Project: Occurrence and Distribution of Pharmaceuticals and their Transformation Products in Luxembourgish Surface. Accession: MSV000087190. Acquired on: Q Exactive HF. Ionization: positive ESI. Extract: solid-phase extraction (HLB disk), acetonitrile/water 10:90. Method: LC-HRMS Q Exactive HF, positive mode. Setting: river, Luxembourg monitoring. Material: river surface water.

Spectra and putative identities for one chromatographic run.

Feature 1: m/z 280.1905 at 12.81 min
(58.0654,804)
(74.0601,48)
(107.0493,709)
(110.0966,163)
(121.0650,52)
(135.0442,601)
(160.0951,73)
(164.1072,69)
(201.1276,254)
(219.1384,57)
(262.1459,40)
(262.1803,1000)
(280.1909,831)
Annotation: C16H25NO3, [M+H]+: Tramadol N-Oxide or an isomer (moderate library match). COc1cccc(C2(O)CCCCC2C[N+](C)(C)[O-])c1.
Fragment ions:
280.1909: C16H26NO3+ precursor
262.1803: C16H24NO2+ (H2O lost)
201.1276: C14H17O+ (C2H9NO2 lost)
135.0442: C8H7O2+ (C8H19NO lost)
121.0650: C8H9O+ (C8H17NO2 lost)
110.0966: C7H12N+ (C9H14O3 lost)
74.0601: C3H8NO+
58.0654: C3H8N+

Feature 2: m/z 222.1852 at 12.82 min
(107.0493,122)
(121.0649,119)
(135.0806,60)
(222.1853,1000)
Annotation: The ion is C14H24NO+. Class: Benzene and substituted derivatives. Confidence 1.00.
Fragment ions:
222.1853: C14H24NO+ precursor
135.0806: C9H11O+ (C5H13N lost)
121.0649: C8H9O+ (C6H15N lost)
107.0493: C7H7O+ (C7H17N lost)

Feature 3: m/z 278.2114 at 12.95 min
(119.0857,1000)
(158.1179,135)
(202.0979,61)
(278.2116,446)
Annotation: The ion is C17H28NO2+. Confidence 1.00.
Structure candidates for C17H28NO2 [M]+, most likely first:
CCc1ccc(C[N+](C)(C)CCCCCC(=O)O)cc1 (in silico) 0.15
other 0.85
Fragment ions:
278.2116: C17H28NO2+ precursor
158.1179: C8H16NO2+ (C9H12 lost)
119.0857: C9H11+ (C8H17NO2 lost)

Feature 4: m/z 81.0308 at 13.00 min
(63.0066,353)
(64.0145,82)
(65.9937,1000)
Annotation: No annotation.

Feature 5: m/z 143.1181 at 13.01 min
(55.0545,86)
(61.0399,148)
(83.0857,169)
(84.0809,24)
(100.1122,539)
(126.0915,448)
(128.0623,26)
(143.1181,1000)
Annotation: The ion is C7H15N2O+. Confidence 1.00.
Fragment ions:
143.1181: C7H15N2O+ precursor
126.0915: C7H12NO+ (NH3 lost)
100.1122: C6H14N+ (HNCO lost)
84.0809: C5H10N+ (C2H5NO lost)
83.0857: C6H11+ (CH4N2O lost)
55.0545: C4H7+ (C3H8N2O lost)

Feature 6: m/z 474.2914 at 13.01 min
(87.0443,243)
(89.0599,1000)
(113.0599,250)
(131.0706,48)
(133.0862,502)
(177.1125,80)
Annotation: Likely formula C20H40O11 ([M+NH4]+, ion C20H44NO11+). Confidence 0.90.
Structure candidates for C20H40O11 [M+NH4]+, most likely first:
O=C(O)CCCOCCOCCOCCOCCOCCOCCOCCOCCO (in silico) 0.07
COC(=O)CCOCCOCCOCCOCCOCCOCCOCCOCCO 0.06
other 0.87
Fragment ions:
177.1125: C8H17O4+
133.0862: C6H13O3+
131.0706: C6H11O3+
113.0599: C6H9O2+
89.0599: C4H9O2+
87.0443: C4H7O2+

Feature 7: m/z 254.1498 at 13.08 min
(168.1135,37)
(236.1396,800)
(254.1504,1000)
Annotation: Tentative composition C12H20N3O3+. Confidence 0.68.
Fragment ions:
254.1504: C12H20N3O3+ precursor
236.1396: C12H18N3O2+ (H2O lost)
168.1135: C8H14N3O+ (C4H6O2 lost)

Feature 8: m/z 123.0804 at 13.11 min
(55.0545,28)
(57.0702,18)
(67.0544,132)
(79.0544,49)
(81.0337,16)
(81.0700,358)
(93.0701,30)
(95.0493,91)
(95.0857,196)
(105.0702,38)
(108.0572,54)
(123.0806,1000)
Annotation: Likely formula C8H10O ([M+H]+, ion C8H11O+). Class: Phenols. Confidence 0.97.
Structure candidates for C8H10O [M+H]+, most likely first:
3,4-Xylenol, Cc1ccc(O)cc1C 0.06
2-Methylbenzyl alcohol, Cc1ccccc1CO 0.04
2,4-dimethylphenol, Cc1ccc(O)c(C)c1 0.04
4-Ethylphenol, CCc1ccc(O)cc1 0.04
2,6-Xylenol, Cc1cccc(C)c1O 0.04
other 0.78
Fragment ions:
123.0806: C8H11O+ precursor
108.0572: C7H8O+•
105.0702: C8H9+ (H2O lost)
95.0857: C7H11+ (CO lost)
95.0493: C6H7O+ (C2H4 lost)
93.0701: C7H9+ (CH2O lost)
81.0700: C6H9+ (C2H2O lost)
81.0337: C5H5O+ (C3H6 lost)
79.0544: C6H7+ (C2H4O lost)
67.0544: C5H7+ (C3H4O lost)
57.0702: C4H9+ (C4H2O lost)
55.0545: C4H7+ (C4H4O lost)

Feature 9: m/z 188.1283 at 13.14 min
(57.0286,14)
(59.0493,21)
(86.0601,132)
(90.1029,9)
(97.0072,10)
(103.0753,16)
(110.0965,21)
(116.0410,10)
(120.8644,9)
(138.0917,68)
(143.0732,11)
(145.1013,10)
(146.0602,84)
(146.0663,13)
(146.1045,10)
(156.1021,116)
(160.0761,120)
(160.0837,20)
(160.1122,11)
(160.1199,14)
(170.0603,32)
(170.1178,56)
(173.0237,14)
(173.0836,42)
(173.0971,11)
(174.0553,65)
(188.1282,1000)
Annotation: The ion is C9H18NO3+. Possibly formed in the source. Confidence 0.97.
Fragment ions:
188.1282: C9H18NO3+ precursor
170.1178: C9H16NO2+ (H2O lost)
156.1021: C8H14NO2+ (CH4O lost)
138.0917: C8H12NO+ (CH6O2 lost)
110.0965: C7H12N+ (C2H6O3 lost)
103.0753: C5H11O2+ (C4H7NO lost)
86.0601: C4H8NO+ (C5H10O2 lost)
59.0493: C3H7O+ (C6H11NO2 lost)

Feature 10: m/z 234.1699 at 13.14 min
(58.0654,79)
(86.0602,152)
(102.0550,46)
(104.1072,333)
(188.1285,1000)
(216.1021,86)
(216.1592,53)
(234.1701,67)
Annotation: The ion is C11H24NO4+. Class: Organooxygen compounds. Confidence 1.00.
Fragment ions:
234.1701: C11H24NO4+ precursor
216.1592: C11H22NO3+ (H2O lost)
188.1285: C9H18NO3+ (C2H6O lost)
104.1072: C5H14NO+ (C6H10O3 lost)
102.0550: C4H8NO2+ (C7H16O2 lost)
86.0602: C4H8NO+ (C7H16O3 lost)
58.0654: C3H8N+ (C8H16O4 lost)

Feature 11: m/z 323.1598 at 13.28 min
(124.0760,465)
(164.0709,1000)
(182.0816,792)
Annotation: Tentative composition C16H23N2O5+. Confidence 0.51.
Fragment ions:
182.0816: C9H12NO3+ (C7H11NO2 lost)
164.0709: C9H10NO2+ (C7H13NO3 lost)
124.0760: C7H10NO+ (C9H13NO4 lost)

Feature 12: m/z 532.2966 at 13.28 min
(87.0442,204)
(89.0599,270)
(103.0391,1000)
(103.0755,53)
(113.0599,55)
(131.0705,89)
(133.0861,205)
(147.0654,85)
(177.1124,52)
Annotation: Likely formula C22H42O13 ([M+NH4]+, ion C22H46NO13+). Class: Carboxylic acids and derivatives. Confidence 0.98.
Structure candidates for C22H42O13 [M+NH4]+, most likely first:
COC(=O)CCOCCOCCOCCOCCOCCOCCOCCOCCOCC(=O)O 0.26
O=CCOCCOCCOCCOCCOCCOCCOCCOCCOCCOCC(=O)O 0.14
CC(=O)OCCOCCOCCOCCOCCOCCOCCOCCOCCOCC(=O)O 0.09
other 0.51
Fragment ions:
177.1124: C8H17O4+
147.0654: C6H11O4+
133.0861: C6H13O3+
131.0705: C6H11O3+
113.0599: C6H9O2+
103.0755: C5H11O2+
103.0391: C4H7O3+
89.0599: C4H9O2+
87.0442: C4H7O2+

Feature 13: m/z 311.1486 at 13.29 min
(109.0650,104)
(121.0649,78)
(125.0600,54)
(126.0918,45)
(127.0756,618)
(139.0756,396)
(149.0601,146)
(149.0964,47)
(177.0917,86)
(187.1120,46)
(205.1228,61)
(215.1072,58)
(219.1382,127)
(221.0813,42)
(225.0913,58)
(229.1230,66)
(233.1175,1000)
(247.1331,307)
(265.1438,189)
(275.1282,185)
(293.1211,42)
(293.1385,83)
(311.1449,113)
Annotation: Likely formula C16H22O6 ([M+H]+, ion C16H23O6+). Confidence 0.91.
Fragment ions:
293.1385: C16H21O5+ (H2O lost)
275.1282: C16H19O4+ (2 H2O lost)
265.1438: C15H21O4+ (CH2O2 lost)
247.1331: C15H19O3+ (CH2O2 + H2O lost)
233.1175: C14H17O3+ (C2H6O3 lost)
229.1230: C15H17O2+ (CH6O4 lost)
225.0913: C15H13O2+ (CH10O4 lost)
221.0813: C12H13O4+ (C4H10O2 lost)
219.1382: C14H19O2+ (C2H4O4 lost)
215.1072: C14H15O2+ (C2H8O4 lost)
205.1228: C13H17O2+ (C3H6O4 lost)
187.1120: C13H15O+ (C3H8O5 lost)
177.0917: C11H13O2+ (C5H10O4 lost)
149.0964: C10H13O+ (C6H10O5 lost)
149.0601: C9H9O2+ (C7H14O4 lost)
139.0756: C8H11O2+ (C8H12O4 lost)
127.0756: C7H11O2+ (C9H12O4 lost)
125.0600: C7H9O2+ (C9H14O4 lost)
121.0649: C8H9O+ (C8H14O5 lost)
109.0650: C7H9O+

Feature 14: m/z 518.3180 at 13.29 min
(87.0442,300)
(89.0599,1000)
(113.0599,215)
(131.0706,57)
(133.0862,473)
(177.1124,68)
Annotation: Likely formula C22H44O12 ([M+NH4]+, ion C22H48NO12+). Confidence 0.96.
Structure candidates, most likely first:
COC(=O)CCOCCOCCOCCOCCOCCOCCOCCOCCOCCO as [M+NH4]+ 0.10
OCCOCCOCCOCCOCCOC=COCCOCCOCCOCCOCCO as [M+NH4]+ (in silico) 0.07
NOCCOCCOCCOCCOCCOCCOCCOCCOCCOCCOCCO as [M+H]+ 0.03
other 0.80
Fragment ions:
177.1124: C8H17O4+
133.0862: C6H13O3+
131.0706: C6H11O3+
113.0599: C6H9O2+
89.0599: C4H9O2+
87.0442: C4H7O2+

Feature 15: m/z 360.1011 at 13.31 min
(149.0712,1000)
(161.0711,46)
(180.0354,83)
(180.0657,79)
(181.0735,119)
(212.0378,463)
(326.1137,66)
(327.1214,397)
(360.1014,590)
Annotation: C17H17N3O4S, seen as [M+H]+. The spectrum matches Omeprazole sulfide 5-carboxylic acid, O=C(O)c1cnc(CSc2nc3cc(OC)ccc3[nH]2)c(C)c1OC (MSI level 2).
Fragment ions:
360.1014: C17H18N3O4S+ precursor
327.1214: C17H17N3O4+•
326.1137: C17H16N3O4+ (H2S lost)
212.0378: C9H10NO3S+ (C8H8N2O lost)
181.0735: C9H11NO3+•
180.0657: C9H10NO3+ (C8H8N2OS lost)
161.0711: C9H9N2O+ (C8H9NO3S lost)
149.0712: C8H9N2O+

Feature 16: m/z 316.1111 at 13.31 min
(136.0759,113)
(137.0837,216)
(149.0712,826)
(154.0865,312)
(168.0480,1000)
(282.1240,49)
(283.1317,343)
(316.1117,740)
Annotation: Level 2: Omeprazole 4-desmethylthioether | C16H17N3O2S | [M+H]+ | COc1ccc2[nH]c(SCc3ncc(C)c(O)c3C)nc2c1. Class: Organoheterocyclic compounds / Benzimidazoles.
Fragment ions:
316.1117: C16H18N3O2S+ precursor
283.1317: C16H17N3O2+•
282.1240: C16H16N3O2+ (H2S lost)
168.0480: C8H10NOS+ (C8H8N2O lost)
149.0712: C8H9N2O+ (C8H9NOS lost)
137.0837: C8H11NO+•
136.0759: C8H10NO+ (C8H8N2OS lost)

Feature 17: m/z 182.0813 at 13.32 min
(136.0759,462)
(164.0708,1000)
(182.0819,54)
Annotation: The ion is C9H12NO3+. Confidence 1.00.
Fragment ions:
182.0819: C9H12NO3+ precursor
164.0708: C9H10NO2+ (H2O lost)
136.0759: C8H10NO+ (CH2O2 lost)

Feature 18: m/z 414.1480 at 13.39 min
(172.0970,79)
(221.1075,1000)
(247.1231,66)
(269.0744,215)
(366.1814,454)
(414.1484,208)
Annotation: Likely formula C21H23N3O4S ([M+H]+, ion C21H24N3O4S+). Class: Benzothiazepines. Confidence 0.98.
Structure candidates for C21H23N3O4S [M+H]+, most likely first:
O=C(O)COCCN1CCN(C2=Nc3ccccc3S(=O)c3ccccc32)CC1 (in silico) 0.20
other 0.80
Fragment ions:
414.1484: C21H24N3O4S+ precursor
366.1814: C21H24N3O3+ (OS lost)
269.0744: C15H13N2OS+ (C6H11NO3 lost)
247.1231: C17H15N2+ (C4H9NO4S lost)
221.1075: C15H13N2+ (C6H11NO4S lost)
172.0970: C8H14NO3+

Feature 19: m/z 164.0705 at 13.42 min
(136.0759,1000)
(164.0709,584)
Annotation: The ion is C9H10NO2+. Confidence 0.99.
Fragment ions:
164.0709: C9H10NO2+ precursor
136.0759: C8H10NO+ (CO lost)

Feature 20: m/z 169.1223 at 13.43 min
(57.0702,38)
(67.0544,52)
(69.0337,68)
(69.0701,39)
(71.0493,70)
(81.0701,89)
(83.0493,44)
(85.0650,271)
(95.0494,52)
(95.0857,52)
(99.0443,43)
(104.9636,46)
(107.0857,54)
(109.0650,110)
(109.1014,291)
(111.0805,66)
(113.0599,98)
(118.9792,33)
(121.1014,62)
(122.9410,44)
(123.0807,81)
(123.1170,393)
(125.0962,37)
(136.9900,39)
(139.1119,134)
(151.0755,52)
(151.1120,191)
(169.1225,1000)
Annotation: The ion is C10H17O2+. Confidence 1.00.
Fragment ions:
169.1225: C10H17O2+ precursor
151.1120: C10H15O+ (H2O lost)
139.1119: C9H15O+ (CH2O lost)
125.0962: C8H13O+ (C2H4O lost)
123.1170: C9H15+ (CH2O2 lost)
123.0807: C8H11O+ (C2H6O lost)
121.1014: C9H13+ (CH4O2 lost)
113.0599: C6H9O2+ (C4H8 lost)
111.0805: C7H11O+ (C3H6O lost)
109.1014: C8H13+ (C2H4O2 lost)
109.0650: C7H9O+ (C3H8O lost)
107.0857: C8H11+ (C2H6O2 lost)
99.0443: C5H7O2+ (C5H10 lost)
95.0857: C7H11+ (C3H6O2 lost)
95.0494: C6H7O+ (C4H10O lost)
85.0650: C5H9O+ (C5H8O lost)
83.0493: C5H7O+ (C5H10O lost)
81.0701: C6H9+ (C4H8O2 lost)
71.0493: C4H7O+ (C6H10O lost)
69.0701: C5H9+ (C5H8O2 lost)
69.0337: C4H5O+ (C6H12O lost)
67.0544: C5H7+ (C5H10O2 lost)
57.0702: C4H9+ (C6H8O2 lost)

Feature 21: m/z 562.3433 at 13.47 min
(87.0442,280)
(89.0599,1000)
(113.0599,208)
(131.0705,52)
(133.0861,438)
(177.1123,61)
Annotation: Likely formula C24H48O13 ([M+NH4]+, ion C24H52NO13+). Confidence 0.94.
Structure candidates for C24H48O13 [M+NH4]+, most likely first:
COC(=O)CCOCCOCCOCCOCCOCCOCCOCCOCCOCCOCCO 0.40
O=C(O)CCCOCCOCCOCCOCCOCCOCCOCCOCCOCCOCCO (in silico) 0.04
other 0.56
Fragment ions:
177.1123: C8H17O4+
133.0861: C6H13O3+
131.0705: C6H11O3+
113.0599: C6H9O2+
89.0599: C4H9O2+
87.0442: C4H7O2+

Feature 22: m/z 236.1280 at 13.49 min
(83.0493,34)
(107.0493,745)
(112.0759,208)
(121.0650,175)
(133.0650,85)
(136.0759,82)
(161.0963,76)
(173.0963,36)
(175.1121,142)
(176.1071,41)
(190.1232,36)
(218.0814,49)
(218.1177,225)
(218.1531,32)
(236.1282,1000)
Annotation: Likely formula C13H17NO3 ([M+H]+, ion C13H18NO3+). Confidence 0.85.
Structure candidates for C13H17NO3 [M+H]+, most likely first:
CC1(C)C(Cc2ccc(O)cc2)NC(=O)C1O (in silico) 0.10
other 0.90
Fragment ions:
236.1282: C13H18NO3+ precursor
218.1177: C13H16NO2+ (H2O lost)
190.1232: C12H16NO+ (CH2O2 lost)
176.1071: C11H14NO+ (C2H4O2 lost)
175.1121: C12H15O+ (CH3NO2 lost)
173.0963: C12H13O+ (CH5NO2 lost)
161.0963: C11H13O+ (C2H5NO2 lost)
136.0759: C8H10NO+ (C5H8O2 lost)
133.0650: C9H9O+ (C4H9NO2 lost)
121.0650: C8H9O+ (C5H9NO2 lost)
112.0759: C6H10NO+ (C7H8O2 lost)
107.0493: C7H7O+ (C6H11NO2 lost)
83.0493: C5H7O+ (C8H11NO2 lost)
